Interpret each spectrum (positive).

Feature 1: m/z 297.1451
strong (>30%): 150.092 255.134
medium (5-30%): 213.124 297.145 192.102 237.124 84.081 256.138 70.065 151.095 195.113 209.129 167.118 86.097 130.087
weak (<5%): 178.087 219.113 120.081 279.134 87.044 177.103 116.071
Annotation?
Best ion formula, uncertain: C14H21N2O5+. Estimated probability 0.51. Eluted at 154 s.
Annotated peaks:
  m/z 297.145 precursor
  m/z 255.134 C12H19N2O4+ (C2H2O lost)
  m/z 237.124 C12H17N2O3+ (C2H4O2 lost)
  m/z 219.113 C12H15N2O2+ (C2H6O3 lost)
  m/z 213.124 C10H17N2O3+ (C4H4O2 lost)
  m/z 209.129 C11H17N2O2+ (C3H4O3 lost)
  m/z 195.113 C10H15N2O2+ (C4H6O3 lost)
  m/z 192.102 C11H14NO2+ (C3H7NO3 lost)
  m/z 178.087 C10H12NO2+ (C4H9NO3 lost)
  m/z 167.118 C9H15N2O+ (C5H6O4 lost)
  m/z 150.092 C9H12NO+ (C5H9NO4 lost)
  m/z 130.087 C6H12NO2+ (C8H9NO3 lost)
  m/z 120.081 C8H10N+ (C6H11NO5 lost)
  m/z 86.097 C5H12N+
  m/z 84.081 C5H10N+
  m/z 70.065 C4H8N+

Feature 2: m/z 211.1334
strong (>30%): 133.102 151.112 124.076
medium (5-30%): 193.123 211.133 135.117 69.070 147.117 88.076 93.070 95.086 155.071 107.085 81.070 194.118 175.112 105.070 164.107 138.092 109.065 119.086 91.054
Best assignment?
Likely formula C12H18O3 ([M+H]+, ion C12H19O3+). Estimated probability 0.94. Eluted at 157 s.
Structure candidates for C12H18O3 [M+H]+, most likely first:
  Jasmonic acid, CCC=CCC1C(=O)CCC1CC(=O)O (27%)
  Botryosphaerinone, CCC=CCC1CC(=O)CC1CC(=O)O (4%)
  CCC=CCC12OC1CCC2CC(=O)O (3%)
  something else (66%)
Annotated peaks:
  m/z 211.133 precursor
  m/z 193.123 C12H17O2+ (H2O lost)
  m/z 175.112 C12H15O+ (2 H2O lost)
  m/z 155.071 C8H11O3+ (C4H8 lost)
  m/z 151.112 C10H15O+ (C2H4O2 lost)
  m/z 147.117 C11H15+ (CH2O2 + H2O lost)
  m/z 135.117 C10H15+ (C2H4O3 lost)
  m/z 133.102 C10H13+ (C2H6O3 lost)
  m/z 119.086 C9H11+ (C3H8O3 lost)
  m/z 109.065 C7H9O+ (C5H10O2 lost)
  m/z 107.085 C8H11+ (C4H8O3 lost)
  m/z 105.070 C8H9+ (C4H10O3 lost)
  m/z 95.086 C7H11+ (C5H8O3 lost)
  m/z 93.070 C7H9+ (C5H10O3 lost)
  m/z 91.054 C7H7+ (C5H12O3 lost)
  m/z 81.070 C6H9+ (C6H10O3 lost)
  m/z 69.070 C5H9+ (C7H10O3 lost)

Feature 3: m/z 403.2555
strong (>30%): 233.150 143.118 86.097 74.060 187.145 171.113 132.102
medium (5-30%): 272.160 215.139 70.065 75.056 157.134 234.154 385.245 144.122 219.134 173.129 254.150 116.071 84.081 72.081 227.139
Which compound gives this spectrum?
Likely formula C18H34N4O6 ([M+H]+, ion C18H35N4O6+). Estimated probability 0.94. Eluted at 158 s.
Annotated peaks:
  m/z 385.245 C18H33N4O5+ (H2O lost)
  m/z 272.160 C12H22N3O4+ (C6H13NO2 lost)
  m/z 254.150 C12H20N3O3+ (C6H15NO3 lost)
  m/z 233.150 C10H21N2O4+ (C8H14N2O2 lost)
  m/z 227.139 C11H19N2O3+ (C7H16N2O3 lost)
  m/z 219.134 C9H19N2O4+ (C9H16N2O2 lost)
  m/z 215.139 C10H19N2O3+ (C8H16N2O3 lost)
  m/z 187.145 C9H19N2O2+
  m/z 173.129 C8H17N2O2+
  m/z 171.113 C8H15N2O2+
  m/z 157.134 C8H17N2O+
  m/z 143.118 C7H15N2O+
  m/z 132.102 C6H14NO2+
  m/z 116.071 C5H10NO2+
  m/z 86.097 C5H12N+
  m/z 84.081 C5H10N+
  m/z 75.056 C2H7N2O+
  m/z 74.060 C3H8NO+
  m/z 72.081 C4H10N+
  m/z 70.065 C4H8N+

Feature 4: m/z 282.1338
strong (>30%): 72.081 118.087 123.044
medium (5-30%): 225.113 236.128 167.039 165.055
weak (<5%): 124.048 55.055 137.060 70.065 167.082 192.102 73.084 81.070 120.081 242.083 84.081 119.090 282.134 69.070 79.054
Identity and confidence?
Likely formula C14H19NO5 ([M+H]+, ion C14H20NO5+). Estimated probability 0.97. Eluted at 159 s.
Structure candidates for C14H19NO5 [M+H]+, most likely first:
  CC(C)C(NC(=O)CCc1ccc(O)c(O)c1)C(=O)O (in silico) (21%)
  something else (79%)
Annotated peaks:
  m/z 282.134 precursor
  m/z 236.128 C13H18NO3+ (CH2O2 lost)
  m/z 225.113 C12H17O4+ (C2H3NO lost)
  m/z 165.055 C9H9O3+ (C5H11NO2 lost)
  m/z 123.044 C7H7O2+ (C7H13NO3 lost)
  m/z 118.087 C5H12NO2+ (C9H8O3 lost)
  m/z 72.081 C4H10N+
  m/z 55.055 C4H7+

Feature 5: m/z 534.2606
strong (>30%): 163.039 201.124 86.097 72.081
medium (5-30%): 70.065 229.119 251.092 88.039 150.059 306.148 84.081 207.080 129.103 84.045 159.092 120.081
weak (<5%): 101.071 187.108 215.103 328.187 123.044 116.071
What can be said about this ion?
Likely formula C22H39N5O8S ([M+H]+, ion C22H40N5O8S+). Estimated probability 0.94. Eluted at 159 s.
Annotated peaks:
  m/z 328.187 C15H26N3O5+
  m/z 251.092 C13H15O5+
  m/z 229.119 C10H17N2O4+
  m/z 215.103 C9H15N2O4+
  m/z 201.124 C9H17N2O3+
  m/z 187.108 C8H15N2O3+
  m/z 163.039 C9H7O3+
  m/z 159.092 C10H11N2+
  m/z 150.059 C5H12NO2S+
  m/z 129.103 C6H13N2O+
  m/z 123.044 C7H7O2+
  m/z 120.081 C8H10N+
  m/z 116.071 C5H10NO2+
  m/z 101.071 C4H9N2O+
  m/z 88.039 C3H6NO2+
  m/z 86.097 C5H12N+
  m/z 84.081 C5H10N+
  m/z 84.045 C4H6NO+
  m/z 72.081 C4H10N+
  m/z 70.065 C4H8N+

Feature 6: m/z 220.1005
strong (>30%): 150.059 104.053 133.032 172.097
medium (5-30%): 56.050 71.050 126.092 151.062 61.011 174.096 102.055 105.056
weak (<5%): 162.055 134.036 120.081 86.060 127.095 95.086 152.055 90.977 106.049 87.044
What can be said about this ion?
Level 2: Met-C4:0 | C9H17NO3S | [M+H]+ | CCCC(=O)NC(CCSC)C(=O)O. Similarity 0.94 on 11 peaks. Eluted at 160 s.
Annotated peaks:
  m/z 174.096 C8H16NOS+ (CH2O2 lost)
  m/z 172.097 C8H14NO3+ (CH4S lost)
  m/z 150.059 C5H12NO2S+ (C4H6O lost)
  m/z 133.032 C5H9O2S+ (C4H9NO lost)
  m/z 126.092 C7H12NO+ (C2H6O2S lost)
  m/z 104.053 C4H10NS+ (C5H8O3 lost)
  m/z 102.055 C4H8NO2+ (C5H10OS lost)
  m/z 71.050 C4H7O+ (C5H11NO2S lost)
  m/z 61.011 C2H5S+ (C7H13NO3 lost)
  m/z 56.050 C3H6N+ (C6H12O3S lost)

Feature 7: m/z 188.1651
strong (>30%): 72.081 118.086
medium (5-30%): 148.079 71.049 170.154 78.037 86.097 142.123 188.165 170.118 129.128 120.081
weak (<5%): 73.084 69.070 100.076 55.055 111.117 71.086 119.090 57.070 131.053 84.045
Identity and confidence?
Likely formula C10H21NO2 ([M+H]+, ion C10H22NO2+). Estimated probability 0.96. Eluted at 160 s.
Annotated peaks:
  m/z 188.165 precursor
  m/z 170.154 C10H20NO+ (H2O lost)
  m/z 142.123 C8H16NO+ (C2H6O lost)
  m/z 129.128 C8H17O+ (C2H5NO lost)
  m/z 118.086 C5H12NO2+ (C5H10 lost)
  m/z 86.097 C5H12N+ (C5H10O2 lost)
  m/z 72.081 C4H10N+ (C6H12O2 lost)
  m/z 71.049 C4H7O+ (C6H15NO lost)
  m/z 69.070 C5H9+ (C5H13NO2 lost)

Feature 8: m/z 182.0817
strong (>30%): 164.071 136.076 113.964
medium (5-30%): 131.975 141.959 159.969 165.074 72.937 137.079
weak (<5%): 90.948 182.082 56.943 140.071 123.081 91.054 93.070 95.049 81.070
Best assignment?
The ion is C9H12NO3+. Possibly formed in the source. Estimated probability 0.99. Eluted at 161 s.
Annotated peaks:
  m/z 182.082 precursor
  m/z 164.071 C9H10NO2+ (H2O lost)
  m/z 136.076 C8H10NO+ (CH2O2 lost)

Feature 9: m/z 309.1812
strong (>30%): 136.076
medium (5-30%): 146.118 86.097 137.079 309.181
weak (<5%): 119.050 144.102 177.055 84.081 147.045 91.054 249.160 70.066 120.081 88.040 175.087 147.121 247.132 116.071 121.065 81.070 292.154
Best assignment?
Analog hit: H-Tyr-Leu-OH | CC(C)CC(NC(=O)C(N)Cc1ccc(O)cc1)C(=O)O | [M+H]+ | delta +14.0157 | +CH2. Formula C16H24N2O4, [M+H]+. Probably one more CH2 (methylated form or homolog); the site is not known. The formula is firmer than the structure. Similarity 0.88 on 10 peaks. Eluted at 162 s.
Annotated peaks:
  m/z 309.181 precursor
  m/z 292.154 C16H22NO4+ (NH3 lost)
  m/z 249.160 C14H21N2O2+ (C2H4O2 lost)
  m/z 147.045 C9H7O2+ (C7H18N2O2 lost)
  m/z 146.118 C7H16NO2+ (C9H9NO2 lost)
  m/z 144.102 C7H14NO2+ (C9H11NO2 lost)
  m/z 136.076 C8H10NO+ (C8H15NO3 lost)
  m/z 121.065 C8H9O+ (C8H16N2O3 lost)
  m/z 119.050 C8H7O+ (C8H18N2O3 lost)
  m/z 91.054 C7H7+
  m/z 86.097 C5H12N+

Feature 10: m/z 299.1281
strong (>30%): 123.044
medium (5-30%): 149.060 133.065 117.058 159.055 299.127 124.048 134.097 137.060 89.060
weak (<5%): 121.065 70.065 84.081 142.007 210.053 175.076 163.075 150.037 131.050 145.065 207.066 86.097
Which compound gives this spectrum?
The ion is C18H19O4+. Estimated probability 1.00. Eluted at 163 s.
Structure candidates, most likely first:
  2',4'-Dihydroxy-3,7':4,8'-diepoxylign-7-ene, CC=Cc1ccc2c(c1)OC(c1ccc(O)cc1O)C(C)O2 as [M+H]+ (33%)
  OCC(Cc1ccc(O)c(O)c1)C(CO)Cc1ccc(O)c(O)c1 as [M+H-2H2O]+ (7%)
  something else (60%)
Annotated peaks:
  m/z 299.127 precursor
  m/z 175.076 C11H11O2+ (C7H8O2 lost)
  m/z 163.075 C10H11O2+ (C8H8O2 lost)
  m/z 149.060 C9H9O2+ (C9H10O2 lost)
  m/z 137.060 C8H9O2+ (C10H10O2 lost)
  m/z 133.065 C9H9O+ (C9H10O3 lost)
  m/z 123.044 C7H7O2+ (C11H12O2 lost)
  m/z 121.065 C8H9O+ (C10H10O3 lost)

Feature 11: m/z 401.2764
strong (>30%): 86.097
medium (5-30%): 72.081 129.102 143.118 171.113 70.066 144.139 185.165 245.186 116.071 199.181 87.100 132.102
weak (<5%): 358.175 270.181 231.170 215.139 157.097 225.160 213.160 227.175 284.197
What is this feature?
Likely formula C19H36N4O5 ([M+H]+, ion C19H37N4O5+). Estimated probability 0.97. Eluted at 164 s.
Annotated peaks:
  m/z 270.181 C13H24N3O3+ (C6H13NO2 lost)
  m/z 245.186 C12H25N2O3+ (C7H12N2O2 lost)
  m/z 231.170 C11H23N2O3+ (C8H14N2O2 lost)
  m/z 215.139 C10H19N2O3+ (C9H18N2O2 lost)
  m/z 199.181 C11H23N2O+
  m/z 185.165 C10H21N2O+
  m/z 171.113 C8H15N2O2+
  m/z 144.139 C8H18NO+
  m/z 143.118 C7H15N2O+
  m/z 132.102 C6H14NO2+
  m/z 129.102 C6H13N2O+
  m/z 116.071 C5H10NO2+
  m/z 86.097 C5H12N+
  m/z 72.081 C4H10N+
  m/z 70.066 C4H8N+

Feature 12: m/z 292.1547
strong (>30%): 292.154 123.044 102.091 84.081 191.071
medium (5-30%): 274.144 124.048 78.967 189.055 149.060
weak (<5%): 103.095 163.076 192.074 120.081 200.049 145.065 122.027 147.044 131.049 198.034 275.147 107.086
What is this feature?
The ion is C16H22NO4+. Estimated probability 0.99. Eluted at 165 s.
Annotated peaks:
  m/z 292.154 precursor
  m/z 274.144 C16H20NO3+ (H2O lost)
  m/z 191.071 C11H11O3+ (C5H11NO lost)
  m/z 189.055 C11H9O3+ (C5H13NO lost)
  m/z 163.076 C10H11O2+ (C6H11NO2 lost)
  m/z 149.060 C9H9O2+ (C7H13NO2 lost)
  m/z 123.044 C7H7O2+ (C9H15NO2 lost)
  m/z 102.091 C5H12NO+ (C11H10O3 lost)
  m/z 84.081 C5H10N+

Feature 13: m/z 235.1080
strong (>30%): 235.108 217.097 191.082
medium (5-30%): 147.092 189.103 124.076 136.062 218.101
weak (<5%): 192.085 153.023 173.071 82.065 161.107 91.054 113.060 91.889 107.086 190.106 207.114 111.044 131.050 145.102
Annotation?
The ion is C12H15N2O3+. Estimated probability 1.00. Eluted at 165 s.
Annotated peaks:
  m/z 235.108 precursor
  m/z 217.097 C12H13N2O2+ (H2O lost)
  m/z 191.082 C10H11N2O2+ (C2H4O lost)
  m/z 189.103 C11H13N2O+ (CH2O2 lost)
  m/z 173.071 C10H9N2O+ (C2H6O2 lost)
  m/z 161.107 C10H13N2+ (C2H2O3 lost)
  m/z 147.092 C9H11N2+ (C3H4O3 lost)
  m/z 136.062 C7H8N2O+•
  m/z 124.076 C7H10NO+ (C5H5NO2 lost)
  m/z 82.065 C5H8N+ (C7H7NO3 lost)

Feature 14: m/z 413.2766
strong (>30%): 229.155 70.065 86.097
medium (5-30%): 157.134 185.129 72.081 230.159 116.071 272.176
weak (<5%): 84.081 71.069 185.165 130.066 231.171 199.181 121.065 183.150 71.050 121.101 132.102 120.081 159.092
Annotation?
Likely formula C20H36N4O5 ([M+H]+, ion C20H37N4O5+). Likely class: Polypeptides. Estimated probability 0.98. Eluted at 165 s.
Annotated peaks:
  m/z 229.155 C11H21N2O3+ (C9H16N2O2 lost)
  m/z 185.129 C9H17N2O2+
  m/z 157.134 C8H17N2O+
  m/z 116.071 C5H10NO2+
  m/z 86.097 C5H12N+
  m/z 84.081 C5H10N+
  m/z 72.081 C4H10N+
  m/z 70.065 C4H8N+

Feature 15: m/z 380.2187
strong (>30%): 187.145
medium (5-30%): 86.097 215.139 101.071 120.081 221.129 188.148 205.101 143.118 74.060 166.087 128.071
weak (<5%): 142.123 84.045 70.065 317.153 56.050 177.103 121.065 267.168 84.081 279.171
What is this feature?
Likely formula C19H29N3O5 ([M+H]+, ion C19H30N3O5+). Estimated probability 0.98. Eluted at 165 s.
Structure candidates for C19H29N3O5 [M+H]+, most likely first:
  Thr-Ile-Phe, CCC(C)C(NC(=O)C(N)C(C)O)C(=O)NC(Cc1ccccc1)C(=O)O (44%)
  Thr-Leu-Phe, CC(C)CC(NC(=O)C(N)C(C)O)C(=O)NC(Cc1ccccc1)C(=O)O (7%)
  something else (49%)
Annotated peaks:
  m/z 221.129 C12H17N2O2+ (C7H13NO3 lost)
  m/z 215.139 C10H19N2O3+ (C9H11NO2 lost)
  m/z 205.101 C16H13+ (C3H17N3O5 lost)
  m/z 187.145 C9H19N2O2+ (C10H11NO3 lost)
  m/z 166.087 C9H12NO2+
  m/z 143.118 C7H15N2O+
  m/z 128.071 C6H10NO2+
  m/z 120.081 C8H10N+
  m/z 101.071 C4H9N2O+
  m/z 86.097 C5H12N+
  m/z 74.060 C3H8NO+

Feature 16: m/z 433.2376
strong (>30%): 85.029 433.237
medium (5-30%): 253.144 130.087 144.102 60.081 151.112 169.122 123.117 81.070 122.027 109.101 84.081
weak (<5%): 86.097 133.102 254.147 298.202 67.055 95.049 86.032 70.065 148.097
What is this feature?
Likely formula C20H36N2O6S ([M+H]+, ion C20H37N2O6S+). Estimated probability 0.93. Eluted at 166 s.
Structure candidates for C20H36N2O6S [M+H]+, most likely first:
  CCCCCC=CC(CC(=O)OC(CC(=O)[O-])C[N+](C)(C)C)SCC(N)C(=O)O (in silico) (14%)
  CCCCCC=CC(CC(=O)OC(CCC(=O)[O-])[N+](C)(C)C)SCC(N)C(=O)O (in silico) (3%)
  something else (83%)
Annotated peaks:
  m/z 433.237 precursor
  m/z 253.144 C14H21O4+ (C6H16N2O2S lost)
  m/z 169.122 C10H17O2+
  m/z 151.112 C10H15O+
  m/z 144.102 C7H14NO2+
  m/z 133.102 C10H13+
  m/z 130.087 C6H12NO2+
  m/z 123.117 C9H15+
  m/z 122.027 C3H8NO2S+
  m/z 109.101 C8H13+
  m/z 86.097 C5H12N+
  m/z 85.029 C4H5O2+
  m/z 84.081 C5H10N+
  m/z 81.070 C6H9+
  m/z 60.081 C3H10N+

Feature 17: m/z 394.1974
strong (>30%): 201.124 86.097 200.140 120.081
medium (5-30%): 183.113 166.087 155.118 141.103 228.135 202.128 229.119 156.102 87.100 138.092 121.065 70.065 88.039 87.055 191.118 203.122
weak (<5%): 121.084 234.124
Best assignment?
Likely formula C19H27N3O6 ([M+H]+, ion C19H28N3O6+). Estimated probability 0.94. Eluted at 166 s.
Structure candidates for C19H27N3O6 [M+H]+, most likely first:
  Asp-Ile-Phe, CCC(C)C(NC(=O)C(N)CC(=O)O)C(=O)NC(Cc1ccccc1)C(=O)O (52%)
  Asp-Leu-Phe, CC(C)CC(NC(=O)C(N)CC(=O)O)C(=O)NC(Cc1ccccc1)C(=O)O (7%)
  something else (41%)
Annotated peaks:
  m/z 234.124 C12H16N3O2+ (C7H12O4 lost)
  m/z 229.119 C10H17N2O4+ (C9H11NO2 lost)
  m/z 228.135 C10H18N3O3+ (C9H10O3 lost)
  m/z 201.124 C9H17N2O3+ (C10H11NO3 lost)
  m/z 200.140 C9H18N3O2+ (C10H10O4 lost)
  m/z 191.118 C11H15N2O+
  m/z 183.113 C9H15N2O2+
  m/z 166.087 C9H12NO2+
  m/z 156.102 C8H14NO2+
  m/z 155.118 C8H15N2O+
  m/z 141.103 C7H13N2O+
  m/z 138.092 C8H12NO+
  m/z 121.065 C8H9O+
  m/z 120.081 C8H10N+
  m/z 88.039 C3H6NO2+
  m/z 87.055 C3H7N2O+
  m/z 86.097 C5H12N+
  m/z 70.065 C4H8N+

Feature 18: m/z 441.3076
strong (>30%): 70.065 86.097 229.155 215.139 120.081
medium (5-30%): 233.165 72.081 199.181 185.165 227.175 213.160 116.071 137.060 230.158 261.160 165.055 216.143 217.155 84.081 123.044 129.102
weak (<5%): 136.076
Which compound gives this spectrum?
Likely formula C22H40N4O5 ([M+H]+, ion C22H41N4O5+). Estimated probability 0.98. Eluted at 167 s.
Annotated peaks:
  m/z 233.165 C14H21N2O+
  m/z 229.155 C11H21N2O3+
  m/z 227.175 C12H23N2O2+
  m/z 217.155 C10H21N2O3+
  m/z 215.139 C10H19N2O3+
  m/z 213.160 C11H21N2O2+
  m/z 199.181 C11H23N2O+
  m/z 185.165 C10H21N2O+
  m/z 165.055 C9H9O3+
  m/z 137.060 C8H9O2+
  m/z 136.076 C8H10NO+
  m/z 129.102 C6H13N2O+
  m/z 123.044 C7H7O2+
  m/z 120.081 C8H10N+
  m/z 116.071 C5H10NO2+
  m/z 86.097 C5H12N+
  m/z 84.081 C5H10N+
  m/z 72.081 C4H10N+
  m/z 70.065 C4H8N+

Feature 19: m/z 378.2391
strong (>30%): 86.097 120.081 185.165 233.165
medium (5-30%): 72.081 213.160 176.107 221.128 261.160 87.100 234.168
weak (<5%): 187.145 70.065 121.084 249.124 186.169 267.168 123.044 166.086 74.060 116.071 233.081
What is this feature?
Likely formula C20H31N3O4 ([M+H]+, ion C20H32N3O4+). Estimated probability 0.97. Eluted at 169 s.
Structure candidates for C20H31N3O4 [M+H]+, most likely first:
  Ile-Phe-Val, CCC(C)C(N)C(=O)NC(Cc1ccccc1)C(=O)NC(C(=O)O)C(C)C (23%)
  Leu-Phe-Val, CC(C)CC(N)C(=O)NC(Cc1ccccc1)C(=O)NC(C(=O)O)C(C)C (5%)
  Leu-Val-Phe, CC(C)CC(N)C(=O)NC(C(=O)NC(Cc1ccccc1)C(=O)O)C(C)C (4%)
  something else (68%)
Annotated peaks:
  m/z 261.160 C15H21N2O2+ (C5H11NO2 lost)
  m/z 249.124 C13H17N2O3+ (C7H15NO lost)
  m/z 233.165 C14H21N2O+ (C6H11NO3 lost)
  m/z 221.128 C12H17N2O2+ (C8H15NO2 lost)
  m/z 213.160 C11H21N2O2+ (C9H11NO2 lost)
  m/z 187.145 C9H19N2O2+ (C11H13NO2 lost)
  m/z 185.165 C10H21N2O+ (C10H11NO3 lost)
  m/z 176.107 C11H14NO+
  m/z 120.081 C8H10N+
  m/z 86.097 C5H12N+
  m/z 72.081 C4H10N+
  m/z 70.065 C4H8N+

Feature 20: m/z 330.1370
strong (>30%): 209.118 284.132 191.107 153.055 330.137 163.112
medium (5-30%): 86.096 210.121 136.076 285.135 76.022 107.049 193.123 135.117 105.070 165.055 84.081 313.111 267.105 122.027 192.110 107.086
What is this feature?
Likely formula C15H23NO5S ([M+H]+, ion C15H24NO5S+). Estimated probability 0.84. Eluted at 170 s.
Annotated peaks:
  m/z 330.137 precursor
  m/z 313.111 C15H21O5S+ (NH3 lost)
  m/z 284.132 C14H22NO3S+ (CH2O2 lost)
  m/z 267.105 C14H19O3S+ (CH5NO2 lost)
  m/z 209.118 C12H17O3+ (C3H7NO2S lost)
  m/z 193.123 C12H17O2+ (C3H7NO3S lost)
  m/z 191.107 C12H15O2+ (C3H9NO3S lost)
  m/z 165.055 C9H9O3+ (C6H15NO2S lost)
  m/z 163.112 C11H15O+ (C4H9NO4S lost)
  m/z 153.055 C8H9O3+ (C7H15NO2S lost)
  m/z 136.076 C8H10NO+ (C7H14O4S lost)
  m/z 135.117 C10H15+ (C5H9NO5S lost)
  m/z 122.027 C3H8NO2S+
  m/z 107.086 C8H11+
  m/z 107.049 C7H7O+
  m/z 105.070 C8H9+
  m/z 86.096 C5H12N+
  m/z 84.081 C5H10N+
  m/z 76.022 C2H6NS+

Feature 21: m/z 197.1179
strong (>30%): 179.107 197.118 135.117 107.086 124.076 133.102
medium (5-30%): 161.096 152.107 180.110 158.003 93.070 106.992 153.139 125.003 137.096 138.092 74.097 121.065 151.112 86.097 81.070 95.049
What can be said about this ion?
Level 3: C11H16O3 | [M+H]+ | Loliolide or isomer | CC1(C)CC(O)CC2(C)OC(=O)C=C12. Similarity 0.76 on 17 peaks. Eluted at 170 s.
Annotated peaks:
  m/z 197.118 precursor
  m/z 179.107 C11H15O2+ (H2O lost)
  m/z 161.096 C11H13O+ (2 H2O lost)
  m/z 151.112 C10H15O+ (CH2O2 lost)
  m/z 137.096 C9H13O+ (C2H4O2 lost)
  m/z 135.117 C10H15+ (CH2O3 lost)
  m/z 133.102 C10H13+ (CH2O2 + H2O lost)
  m/z 121.065 C8H9O+ (C3H8O2 lost)
  m/z 107.086 C8H11+ (C3H6O3 lost)
  m/z 95.049 C6H7O+ (C5H10O2 lost)
  m/z 93.070 C7H9+ (C4H8O3 lost)
  m/z 81.070 C6H9+ (C5H8O3 lost)

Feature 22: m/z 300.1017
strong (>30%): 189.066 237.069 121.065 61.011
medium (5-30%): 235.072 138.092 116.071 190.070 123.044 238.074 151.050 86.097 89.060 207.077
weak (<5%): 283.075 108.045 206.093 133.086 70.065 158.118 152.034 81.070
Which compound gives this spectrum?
The ion is C12H18N3O4S+. Likely class: Carboxylic acids and derivatives. Estimated probability 0.99. Eluted at 171 s.
Annotated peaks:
  m/z 283.075 C12H15N2O4S+ (NH3 lost)
  m/z 237.069 C11H13N2O2S+ (CH5NO2 lost)
  m/z 235.072 C11H11N2O4+ (CH7NS lost)
  m/z 207.077 C10H11N2O3+ (C2H7NOS lost)
  m/z 206.093 C10H12N3O2+ (C2H6O2S lost)
  m/z 189.066 C10H9N2O2+ (C2H9NO2S lost)
  m/z 151.050 C7H7N2O2+ (C5H11NO2S lost)
  m/z 138.092 C8H12NO+ (C4H6N2O3S lost)
  m/z 123.044 C7H7O2+ (C5H11N3O2S lost)
  m/z 121.065 C8H9O+ (C4H9N3O3S lost)
  m/z 116.071 C5H10NO2+ (C7H8N2O2S lost)
  m/z 108.045 C6H6NO+ (C6H12N2O3S lost)
  m/z 89.060 C4H9O2+
  m/z 86.097 C5H12N+
  m/z 61.011 C2H5S+

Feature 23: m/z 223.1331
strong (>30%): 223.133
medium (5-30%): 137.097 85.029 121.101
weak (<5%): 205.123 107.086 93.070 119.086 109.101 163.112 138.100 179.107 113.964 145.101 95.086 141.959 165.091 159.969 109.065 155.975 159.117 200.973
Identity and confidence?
The ion is C13H19O3+. Estimated probability 1.00. Eluted at 171 s.
Annotated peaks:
  m/z 223.133 precursor
  m/z 205.123 C13H17O2+ (H2O lost)
  m/z 179.107 C11H15O2+ (C2H4O lost)
  m/z 165.091 C10H13O2+ (C3H6O lost)
  m/z 163.112 C11H15O+ (C2H4O2 lost)
  m/z 159.117 C12H15+ (CH2O2 + H2O lost)
  m/z 145.101 C11H13+ (C2H6O3 lost)
  m/z 137.097 C9H13O+ (C4H6O2 lost)
  m/z 121.101 C9H13+ (C4H6O3 lost)
  m/z 119.086 C9H11+ (C4H8O3 lost)
  m/z 109.101 C8H13+ (C5H6O3 lost)
  m/z 109.065 C7H9O+ (C6H10O2 lost)
  m/z 107.086 C8H11+ (C5H8O3 lost)
  m/z 95.086 C7H11+ (C6H8O3 lost)
  m/z 93.070 C7H9+ (C6H10O3 lost)
  m/z 85.029 C4H5O2+ (C9H14O lost)

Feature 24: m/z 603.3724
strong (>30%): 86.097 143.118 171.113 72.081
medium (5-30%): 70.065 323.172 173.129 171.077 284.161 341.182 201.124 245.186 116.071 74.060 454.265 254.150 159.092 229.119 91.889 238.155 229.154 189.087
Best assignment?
Likely formula C27H50N6O9 ([M+H]+, ion C27H51N6O9+). Estimated probability 0.95. Eluted at 172 s.
Annotated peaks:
  m/z 323.172 C15H23N4O4+
  m/z 284.161 C13H22N3O4+
  m/z 254.150 C12H20N3O3+
  m/z 245.186 C12H25N2O3+
  m/z 238.155 C12H20N3O2+
  m/z 229.154 C11H21N2O3+
  m/z 229.119 C10H17N2O4+
  m/z 201.124 C9H17N2O3+
  m/z 189.087 C7H13N2O4+
  m/z 173.129 C8H17N2O2+
  m/z 171.113 C8H15N2O2+
  m/z 171.077 C7H11N2O3+
  m/z 159.092 C10H11N2+
  m/z 143.118 C7H15N2O+
  m/z 116.071 C5H10NO2+
  m/z 86.097 C5H12N+
  m/z 74.060 C3H8NO+
  m/z 72.081 C4H10N+
  m/z 70.065 C4H8N+

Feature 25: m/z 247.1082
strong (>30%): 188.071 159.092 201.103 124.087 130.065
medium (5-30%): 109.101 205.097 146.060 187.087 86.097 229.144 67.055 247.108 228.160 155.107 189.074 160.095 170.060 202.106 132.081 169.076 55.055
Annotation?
[M+H]+ of C13H14N2O3. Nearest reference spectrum N-Acetyltryptophan, CC(=O)NC(Cc1c[nH]c2ccccc12)C(=O)O; the fit is partial, so an isomer is as likely. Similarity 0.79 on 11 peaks. Eluted at 173 s.
Annotated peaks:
  m/z 247.108 precursor
  m/z 205.097 C11H13N2O2+ (C2H2O lost)
  m/z 201.103 C12H13N2O+ (CH2O2 lost)
  m/z 188.071 C11H10NO2+ (C2H5NO lost)
  m/z 187.087 C11H11N2O+ (C2H4O2 lost)
  m/z 170.060 C11H8NO+ (C2H7NO2 lost)
  m/z 169.076 C11H9N2+ (C2H6O3 lost)
  m/z 159.092 C10H11N2+ (C3H4O3 lost)
  m/z 146.060 C9H8NO+ (C4H7NO2 lost)
  m/z 132.081 C9H10N+ (C4H5NO3 lost)
  m/z 130.065 C9H8N+ (C4H7NO3 lost)

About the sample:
Species: Homo sapiens
MS platform: Q Exactive
Preparation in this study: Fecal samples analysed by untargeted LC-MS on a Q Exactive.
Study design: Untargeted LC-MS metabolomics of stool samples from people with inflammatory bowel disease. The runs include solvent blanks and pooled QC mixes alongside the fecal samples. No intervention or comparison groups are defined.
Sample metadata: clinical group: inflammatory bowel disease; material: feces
Data set: IBD Stool Samples Metabolomics
